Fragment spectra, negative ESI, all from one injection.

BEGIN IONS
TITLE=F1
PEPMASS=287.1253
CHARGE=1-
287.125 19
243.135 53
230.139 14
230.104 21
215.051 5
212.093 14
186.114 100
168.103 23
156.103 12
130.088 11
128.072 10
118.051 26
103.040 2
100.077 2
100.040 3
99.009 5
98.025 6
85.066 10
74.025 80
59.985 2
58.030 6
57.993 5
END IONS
C12H19N2O6-; most likely C12H20N2O6 as [M-H]-. No structure assigned. Likely class: Carboxylic acids and derivatives. (p = 0.96). CE 27.5.
Peaks:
57.993 CNO2-
58.030 C2H4NO-
74.025 C2H4NO2-
85.066 C5H9O-
98.025 C4H4NO2-
99.009 C4H3O3-
118.051 C4H8NO3-
128.072 C6H10NO2-
130.088 C6H12NO2-
156.103 C8H14NO2-
168.103 C9H14NO2-
186.114 C9H16NO3-
212.093 C10H14NO4- (C2H5NO2 lost)
230.104 C10H16NO5- (C2H3NO lost)
243.135 C11H19N2O4- (CO2 lost)
287.125 C12H19N2O6- precursor

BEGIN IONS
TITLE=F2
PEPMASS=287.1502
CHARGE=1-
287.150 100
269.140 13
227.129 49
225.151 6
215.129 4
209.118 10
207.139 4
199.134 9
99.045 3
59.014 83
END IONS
The ion is C14H23O6-. (p = 1.00). CE 27.5.
Peaks:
59.014 C2H3O2-
199.134 C11H19O3- (C3H4O3 lost)
207.139 C13H19O2- (CH4O4 lost)
209.118 C12H17O3- (C2H6O3 lost)
215.129 C11H19O4- (C3H4O2 lost)
225.151 C13H21O3- (CH2O3 lost)
227.129 C12H19O4- (C2H4O2 lost)
269.140 C14H21O5- (H2O lost)
287.150 C14H23O6- precursor

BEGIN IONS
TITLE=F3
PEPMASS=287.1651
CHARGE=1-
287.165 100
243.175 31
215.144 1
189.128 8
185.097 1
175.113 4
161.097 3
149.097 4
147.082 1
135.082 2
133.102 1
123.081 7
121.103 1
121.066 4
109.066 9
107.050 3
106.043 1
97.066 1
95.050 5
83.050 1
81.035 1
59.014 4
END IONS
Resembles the [M-H]- spectrum of FA 20:6;O (m/z 315.1966); the precursor differs by -C2H4. That gives C18H24O3 ([M-H]-). The link is tentative. CE 27.5.
Peaks:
59.014 C2H3O2-
81.035 C5H5O-
83.050 C5H7O-
95.050 C6H7O-
107.050 C7H7O-
109.066 C7H9O-
121.066 C8H9O-
121.103 C9H13-
123.081 C8H11O-
133.102 C10H13-
135.082 C9H11O-
147.082 C10H11O-
149.097 C10H13O-
161.097 C11H13O-
175.113 C12H15O-
185.097 C13H13O-
189.128 C13H17O- (C5H6O2 lost)
243.175 C17H23O- (CO2 lost)
287.165 C18H23O3- precursor

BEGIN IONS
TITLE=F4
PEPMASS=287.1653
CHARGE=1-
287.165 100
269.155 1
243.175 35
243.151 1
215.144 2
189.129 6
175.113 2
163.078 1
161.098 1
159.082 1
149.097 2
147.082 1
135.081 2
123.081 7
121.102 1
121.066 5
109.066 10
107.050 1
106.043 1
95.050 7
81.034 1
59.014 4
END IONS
The ion is C18H23O3-. (p = 1.00). CE 27.5.
Peaks:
59.014 C2H3O2-
95.050 C6H7O-
109.066 C7H9O-
121.066 C8H9O-
123.081 C8H11O-
135.081 C9H11O-
149.097 C10H13O-
175.113 C12H15O-
189.129 C13H17O- (C5H6O2 lost)
215.144 C15H19O- (C3H4O2 lost)
243.175 C17H23O- (CO2 lost)
287.165 C18H23O3- precursor

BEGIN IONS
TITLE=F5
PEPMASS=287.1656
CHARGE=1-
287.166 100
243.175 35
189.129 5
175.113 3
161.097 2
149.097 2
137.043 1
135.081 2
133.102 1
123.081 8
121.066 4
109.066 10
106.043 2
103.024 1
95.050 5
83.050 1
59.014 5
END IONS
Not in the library, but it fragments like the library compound (CCCCC=CC=CC1=C(C=CCCCCC(=O)O)CCC1=O) offset by -28.0313 = -C2H4. Formula C18H24O3, [M-H]-. The scaffold is a hypothesis. CE 27.5.
Peaks:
59.014 C2H3O2-
83.050 C5H7O-
95.050 C6H7O-
109.066 C7H9O-
121.066 C8H9O-
161.097 C11H13O-
175.113 C12H15O-
189.129 C13H17O- (C5H6O2 lost)
243.175 C17H23O- (CO2 lost)
287.166 C18H23O3- precursor

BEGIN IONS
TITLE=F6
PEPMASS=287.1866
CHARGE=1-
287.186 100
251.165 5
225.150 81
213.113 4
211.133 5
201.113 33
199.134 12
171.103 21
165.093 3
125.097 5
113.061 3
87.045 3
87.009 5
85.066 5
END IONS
C15H27O5-; most likely C15H28O5 as [M-H]-. No structure assigned. (p = 0.79). CE 27.5.
Peaks:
85.066 C5H9O-
87.009 C3H3O3-
125.097 C8H13O-
171.103 C9H15O3-
199.134 C11H19O3- (C4H8O2 lost)
201.113 C10H17O4- (C5H10O lost)
211.133 C12H19O3- (C3H8O2 lost)
213.113 C11H17O4- (C4H10O lost)
225.150 C13H21O3- (C2H6O2 lost)
287.186 C15H27O5- precursor

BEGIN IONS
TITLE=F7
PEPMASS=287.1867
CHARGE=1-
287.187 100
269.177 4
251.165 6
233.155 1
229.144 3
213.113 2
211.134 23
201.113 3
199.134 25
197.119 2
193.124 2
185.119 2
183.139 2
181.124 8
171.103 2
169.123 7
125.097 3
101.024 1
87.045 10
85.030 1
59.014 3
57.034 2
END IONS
C15H27O5-; most likely C15H28O5 as [M-H]-. No structure assigned. (p = 0.99). CE 27.5.
Peaks:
57.034 C3H5O-
59.014 C2H3O2-
87.045 C4H7O2-
101.024 C4H5O3-
125.097 C8H13O-
169.123 C10H17O2-
171.103 C9H15O3-
181.124 C11H17O2-
183.139 C11H19O2-
185.119 C10H17O3-
193.124 C12H17O2- (C3H10O3 lost)
197.119 C11H17O3- (C4H10O2 lost)
199.134 C11H19O3- (C4H8O2 lost)
201.113 C10H17O4- (C5H10O lost)
211.134 C12H19O3- (C3H8O2 lost)
213.113 C11H17O4- (C4H10O lost)
229.144 C12H21O4- (C3H6O lost)
251.165 C15H23O3- (2 H2O lost)
269.177 C15H25O4- (H2O lost)
287.187 C15H27O5- precursor

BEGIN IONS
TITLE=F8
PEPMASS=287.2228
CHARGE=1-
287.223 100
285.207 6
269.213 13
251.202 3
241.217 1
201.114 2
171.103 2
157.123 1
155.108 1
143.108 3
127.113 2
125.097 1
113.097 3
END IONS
The ion is C16H31O4-. (p = 1.00). CE 27.5.
Peaks:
113.097 C7H13O-
125.097 C8H13O-
127.113 C8H15O-
143.108 C8H15O2-
155.108 C9H15O2-
171.103 C9H15O3-
201.114 C10H17O4- (C6H14 lost)
241.217 C15H29O2- (CH2O2 lost)
251.202 C16H27O2- (2 H2O lost)
269.213 C16H29O3- (H2O lost)
287.223 C16H31O4- precursor

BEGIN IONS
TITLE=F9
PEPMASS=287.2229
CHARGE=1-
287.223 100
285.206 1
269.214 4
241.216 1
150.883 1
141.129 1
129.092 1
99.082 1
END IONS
The ion is C16H31O4-. Likely class: Fatty Acyls. (p = 1.00). CE 27.5.
Peaks:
99.082 C6H11O-
129.092 C7H13O2-
141.129 C9H17O-
269.214 C16H29O3- (H2O lost)
287.223 C16H31O4- precursor

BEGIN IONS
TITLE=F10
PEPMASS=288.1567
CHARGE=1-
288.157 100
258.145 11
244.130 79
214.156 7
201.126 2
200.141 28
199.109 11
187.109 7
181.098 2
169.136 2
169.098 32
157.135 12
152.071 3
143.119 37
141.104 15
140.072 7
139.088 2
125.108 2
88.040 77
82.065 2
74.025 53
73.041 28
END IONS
C12H22N3O5-; most likely C12H23N3O5 as [M-H]-. No structure assigned. (p = 0.99). CE 27.5.
Peaks:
73.041 C2H5N2O-
74.025 C2H4NO2-
88.040 C3H6NO2-
140.072 C7H10NO2-
141.104 C7H13N2O-
143.119 C7H15N2O-
152.071 C8H10NO2-
157.135 C8H17N2O-
169.098 C8H13N2O2-
187.109 C8H15N2O3-
199.109 C9H15N2O3- (C3H7NO2 lost)
200.141 C9H18N3O2- (C3H4O3 lost)
214.156 C10H20N3O2- (C2H2O3 lost)
244.130 C10H18N3O4- (C2H4O lost)
288.157 C12H22N3O5- precursor

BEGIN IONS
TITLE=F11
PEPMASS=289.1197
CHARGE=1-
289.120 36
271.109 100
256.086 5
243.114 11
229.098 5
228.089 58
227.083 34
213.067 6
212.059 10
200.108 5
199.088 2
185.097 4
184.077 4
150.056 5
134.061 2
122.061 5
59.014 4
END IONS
The ion is C15H17N2O4-. (p = 0.95). CE 27.5.
Peaks:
122.061 C7H8NO-
150.056 C8H8NO2-
184.077 C12H10NO-
185.097 C13H13O-
200.108 C13H14NO- (C2H3NO3 lost)
213.067 C12H9N2O2- (C3H8O2 lost)
227.083 C13H11N2O2- (C2H6O2 lost)
229.098 C13H13N2O2- (C2H4O2 lost)
243.114 C14H15N2O2- (CH2O2 lost)
271.109 C15H15N2O3- (H2O lost)
289.120 C15H17N2O4- precursor

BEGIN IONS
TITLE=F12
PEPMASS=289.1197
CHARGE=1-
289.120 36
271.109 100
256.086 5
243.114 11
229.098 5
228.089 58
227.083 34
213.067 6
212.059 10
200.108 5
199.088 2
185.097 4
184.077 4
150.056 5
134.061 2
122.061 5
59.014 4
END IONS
The ion is C15H17N2O4-. (p = 0.95). CE 27.5.
Peaks:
122.061 C7H8NO-
150.056 C8H8NO2-
184.077 C12H10NO-
185.097 C13H13O-
200.108 C13H14NO- (C2H3NO3 lost)
213.067 C12H9N2O2- (C3H8O2 lost)
227.083 C13H11N2O2- (C2H6O2 lost)
229.098 C13H13N2O2- (C2H4O2 lost)
243.114 C14H15N2O2- (CH2O2 lost)
271.109 C15H15N2O3- (H2O lost)
289.120 C15H17N2O4- precursor

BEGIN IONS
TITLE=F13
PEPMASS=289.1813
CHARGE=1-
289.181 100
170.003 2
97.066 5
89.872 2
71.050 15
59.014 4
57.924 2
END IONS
The ion is C18H25O3-. (p = 0.96). CE 27.5.
Peaks:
59.014 C2H3O2-
71.050 C4H7O-
97.066 C6H9O-
289.181 C18H25O3- precursor

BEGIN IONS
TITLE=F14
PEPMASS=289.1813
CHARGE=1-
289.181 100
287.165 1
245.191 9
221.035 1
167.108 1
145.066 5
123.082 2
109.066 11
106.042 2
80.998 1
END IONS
The ion is C18H25O3-. (p = 1.00). CE 27.5.
Peaks:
80.998 C4HO2-
106.042 C7H6O-•
109.066 C7H9O-
123.082 C8H11O-
145.066 C10H9O-
167.108 C10H15O2-
245.191 C17H25O- (CO2 lost)
289.181 C18H25O3- precursor

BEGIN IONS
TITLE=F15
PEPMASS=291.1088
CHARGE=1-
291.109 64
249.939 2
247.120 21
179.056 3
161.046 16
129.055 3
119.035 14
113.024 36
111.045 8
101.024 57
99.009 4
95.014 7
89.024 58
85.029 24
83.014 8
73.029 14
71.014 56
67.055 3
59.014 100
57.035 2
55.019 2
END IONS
C12H19O8-; most likely C12H20O8 as [M-H]-. No structure assigned. Likely class: Fatty Acyls. (p = 0.99). CE 27.5.
Ranked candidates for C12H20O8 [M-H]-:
CC(=CCCOC1OC(CO)C(O)C(O)C1O)C(=O)O: 6%
O=C(O)CC=CCCOC1OC(CO)C(O)C(O)C1O (in silico): 4%
other: 90%
Peaks:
59.014 C2H3O2-
71.014 C3H3O2-
73.029 C3H5O2-
83.014 C4H3O2-
85.029 C4H5O2-
89.024 C3H5O3-
95.014 C5H3O2-
101.024 C4H5O3-
111.045 C6H7O2-
113.024 C5H5O3-
119.035 C4H7O4-
161.046 C6H9O5-
247.120 C11H19O6- (CO2 lost)
291.109 C12H19O8- precursor

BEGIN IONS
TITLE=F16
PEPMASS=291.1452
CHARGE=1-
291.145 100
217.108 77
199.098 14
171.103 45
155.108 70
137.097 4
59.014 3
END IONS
The ion is C13H23O7-. Likely class: Hydroxy acids and derivatives. (p = 1.00). CE 27.5.
Peaks:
137.097 C9H13O-
155.108 C9H15O2-
171.103 C9H15O3-
199.098 C10H15O4- (C3H8O3 lost)
217.108 C10H17O5- (C3H6O2 lost)
291.145 C13H23O7- precursor

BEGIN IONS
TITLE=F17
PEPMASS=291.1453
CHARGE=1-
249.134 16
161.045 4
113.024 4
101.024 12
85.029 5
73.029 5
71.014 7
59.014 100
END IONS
C13H23O7-; most likely C13H24O7 as [M-H]-. No structure assigned. Likely class: Fatty Acyls. (p = 0.99). CE 27.5.
Peaks:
59.014 C2H3O2-
71.014 C3H3O2-
73.029 C3H5O2-
85.029 C4H5O2-
101.024 C4H5O3-
113.024 C5H5O3-
249.134 C11H21O6- (C2H2O lost)

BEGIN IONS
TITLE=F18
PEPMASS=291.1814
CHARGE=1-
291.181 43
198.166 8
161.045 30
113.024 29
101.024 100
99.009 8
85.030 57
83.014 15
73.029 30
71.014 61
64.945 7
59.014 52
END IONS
C14H28O6, seen as [M-H]-. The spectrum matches Octyl beta-D-glucopyranoside, CCCCCCCCOC1OC(CO)C(O)C(O)C1O (MSI level 2). Isomers are not excluded. Class: Lipids and lipid-like molecules > Fatty Acyls. CE 27.5.
Peaks:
59.014 C2H3O2-
71.014 C3H3O2-
73.029 C3H5O2-
85.030 C4H5O2-
99.009 C4H3O3-
101.024 C4H5O3-
113.024 C5H5O3-
161.045 C6H9O5-
291.181 C14H27O6- precursor

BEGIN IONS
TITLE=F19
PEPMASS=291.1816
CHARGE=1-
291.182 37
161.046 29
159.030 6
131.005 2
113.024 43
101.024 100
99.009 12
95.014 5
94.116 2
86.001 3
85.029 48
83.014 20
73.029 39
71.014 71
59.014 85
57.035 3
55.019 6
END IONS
Level 2: Octyl beta-D-glucopyranoside | C14H28O6 | [M-H]- | CCCCCCCCOC1OC(CO)C(O)C(O)C1O A positional isomer or stereoisomer could give the same spectrum. Compound class: Lipids and lipid-like molecules > Fatty Acyls. CE 27.5.
Peaks:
59.014 C2H3O2-
71.014 C3H3O2-
73.029 C3H5O2-
83.014 C4H3O2-
85.029 C4H5O2-
101.024 C4H5O3-
113.024 C5H5O3-
291.182 C14H27O6- precursor

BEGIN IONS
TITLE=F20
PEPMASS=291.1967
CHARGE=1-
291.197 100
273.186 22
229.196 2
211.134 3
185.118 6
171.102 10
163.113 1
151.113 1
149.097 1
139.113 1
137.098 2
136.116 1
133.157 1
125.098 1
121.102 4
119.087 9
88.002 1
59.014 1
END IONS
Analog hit: FA 18:3;O | [M-H]- | delta -2.0157 | -H2. Formula C18H28O3, [M-H]-. The link is tentative. CE 27.5.
Peaks:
59.014 C2H3O2-
119.087 C9H11-
121.102 C9H13-
125.098 C8H13O-
171.102 C9H15O3-
185.118 C10H17O3-
229.196 C17H25- (CH2O3 lost)
273.186 C18H25O2- (H2O lost)
291.197 C18H27O3- precursor

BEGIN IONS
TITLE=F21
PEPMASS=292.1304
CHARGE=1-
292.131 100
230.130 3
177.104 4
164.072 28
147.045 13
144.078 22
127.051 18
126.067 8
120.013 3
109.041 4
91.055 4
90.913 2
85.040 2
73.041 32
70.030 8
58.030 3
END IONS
The ion is C14H18N3O4-. (p = 1.00). CE 27.5.
Peaks:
58.030 C2H4NO-
70.030 C3H4NO-
73.041 C2H5N2O-
85.040 C3H5N2O-
91.055 C7H7-
109.041 C5H5N2O-
126.067 C5H8N3O-
127.051 C5H7N2O2-
144.078 C5H10N3O2-
147.045 C9H7O2-
164.072 C9H10NO2-
177.104 C10H13N2O-
230.130 C13H16N3O- (CH2O3 lost)
292.131 C14H18N3O4- precursor

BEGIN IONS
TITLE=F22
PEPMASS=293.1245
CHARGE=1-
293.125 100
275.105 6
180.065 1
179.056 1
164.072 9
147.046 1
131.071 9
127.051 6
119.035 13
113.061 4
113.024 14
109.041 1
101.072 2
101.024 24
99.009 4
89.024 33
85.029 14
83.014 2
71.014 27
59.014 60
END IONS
C12H21O8-; most likely C12H22O8 as [M-H]-. No structure assigned. (p = 0.95). CE 27.5.
Peaks:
59.014 C2H3O2-
71.014 C3H3O2-
85.029 C4H5O2-
89.024 C3H5O3-
99.009 C4H3O3-
101.024 C4H5O3-
113.024 C5H5O3-
113.061 C6H9O2-
119.035 C4H7O4-
131.071 C6H11O3-
293.125 C12H21O8- precursor

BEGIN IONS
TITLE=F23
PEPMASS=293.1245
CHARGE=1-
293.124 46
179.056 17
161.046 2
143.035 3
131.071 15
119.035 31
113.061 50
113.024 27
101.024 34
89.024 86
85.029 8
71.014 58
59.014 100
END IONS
C12H21O8-; most likely C12H22O8 as [M-H]-. No structure assigned. (p = 0.95). CE 27.5.
Peaks:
59.014 C2H3O2-
71.014 C3H3O2-
85.029 C4H5O2-
89.024 C3H5O3-
101.024 C4H5O3-
113.024 C5H5O3-
113.061 C6H9O2-
119.035 C4H7O4-
131.071 C6H11O3-
179.056 C6H11O6-
293.124 C12H21O8- precursor

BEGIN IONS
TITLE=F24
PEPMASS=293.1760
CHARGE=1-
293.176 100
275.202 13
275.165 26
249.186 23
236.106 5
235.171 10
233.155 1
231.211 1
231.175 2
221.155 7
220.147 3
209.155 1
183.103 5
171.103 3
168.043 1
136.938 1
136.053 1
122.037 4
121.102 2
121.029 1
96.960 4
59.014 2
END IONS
C17H25O4-; most likely C17H26O4 as [M-H]-. No structure assigned. (p = 0.97). CE 27.5.
Peaks:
59.014 C2H3O2-
121.102 C9H13-
122.037 C7H6O2-•
171.103 C9H15O3-
183.103 C10H15O3-
220.147 C14H20O2-•
221.155 C14H21O2- (C3H4O2 lost)
231.175 C16H23O- (CH2O3 lost)
235.171 C15H23O2- (C2H2O2 lost)
236.106 C13H16O4-•
249.186 C16H25O2- (CO2 lost)
275.165 C17H23O3- (H2O lost)
293.176 C17H25O4- precursor

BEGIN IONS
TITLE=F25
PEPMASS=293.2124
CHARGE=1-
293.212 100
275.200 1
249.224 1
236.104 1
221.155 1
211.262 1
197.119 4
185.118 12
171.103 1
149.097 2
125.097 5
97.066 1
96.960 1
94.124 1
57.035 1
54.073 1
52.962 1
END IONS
FA 18:3;O, C18H30O3, [M-H]- (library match). Class: fatty acid. CE 27.5.
Peaks:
125.097 C8H13O-
149.097 C10H13O-
185.118 C10H17O3-
197.119 C11H17O3- (C7H12 lost)
221.155 C14H21O2- (C4H8O lost)
249.224 C17H29O- (CO2 lost)
293.212 C18H29O3- precursor

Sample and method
Species named by the depositors: Astragalus membranaceus
Mass spectrometer: Q Exactive
Dataset: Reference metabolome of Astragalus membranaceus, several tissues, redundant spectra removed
